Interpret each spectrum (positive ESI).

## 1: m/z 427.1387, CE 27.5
67.0550:10 C5H7+
69.0342:26 C4H5O+
69.0706:13 C5H9+
81.0704:20 C6H9+
93.0703:15 C7H9+
95.0860:22 C7H11+
107.0858:13 C8H11+
109.1015:14 C8H13+
121.1013:10 C9H13+
151.0753:32 C9H11O2+
167.0702:62 C9H11O3+
179.0338:100 C9H7O4+
191.1069:11 C12H15O2+
197.0443:53 C9H9O5+
324.0624:27 C18H12O6+•
337.0704:24 C19H13O6+ (loss of C4H10O2)
339.0855:28 C19H15O6+ (loss of C4H8O2)
341.1014:16 C19H17O6+ (loss of C4H6O2)
365.1014:10 C21H17O6+ (loss of C2H6O2)
391.1168:14 C23H19O6+ (loss of 2 H2O)
409.1281:50 C23H21O7+ (loss of H2O)
427.1388:89 precursor
ID: Composition C23H23O8+; not identified further. Confidence 0.97.

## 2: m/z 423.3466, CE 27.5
55.0550:27 C4H7+
67.0550:61 C5H7+
69.0706:45 C5H9+
81.0705:77 C6H9+
93.0703:37 C7H9+
95.0860:74 C7H11+
99.0444:55 C5H7O2+
105.0702:27 C8H9+
107.0859:36 C8H11+
109.0651:32 C7H9O+
109.1014:52 C8H13+
119.0857:28 C9H11+
121.1012:28 C9H13+
123.0805:76 C8H11O+
125.0598:69 C7H9O2+
179.1429:100 C12H19O+
331.0961:39
331.2630:51
349.1067:92
387.3260:31 C26H43O2+ (loss of 2 H2O)
405.1695:32
405.3367:69 C26H45O3+ (loss of H2O)
ID: Composition C26H47O4+; not identified further. Confidence 1.00.

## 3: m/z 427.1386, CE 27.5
167.0703:3
239.0700:2
267.0656:4 C16H11O4+ (loss of C7H12O4)
296.0682:5
313.0700:3
323.0544:4
324.0627:65 C18H12O6+•
325.0665:4
339.0862:100 C19H15O6+ (loss of C4H8O2)
340.0898:5
347.0905:2
348.0997:3
357.0970:24 C19H17O7+ (loss of C4H6O)
358.0825:2
363.1223:5 C22H19O5+ (loss of CH2O2 + H2O)
376.0940:16 C22H16O6+•
381.1331:8 C22H21O6+ (loss of CH2O2)
391.1175:21 C23H19O6+ (loss of 2 H2O)
399.1439:8 C22H23O7+ (loss of CO)
409.1280:45 C23H21O7+ (loss of H2O)
410.1301:2
427.1387:99 precursor
ID: Composition C23H23O8+; not identified further. Confidence 1.00.

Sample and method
Organism listed for the study: Ormosia hosiei
Acquired on: Q Exactive
Data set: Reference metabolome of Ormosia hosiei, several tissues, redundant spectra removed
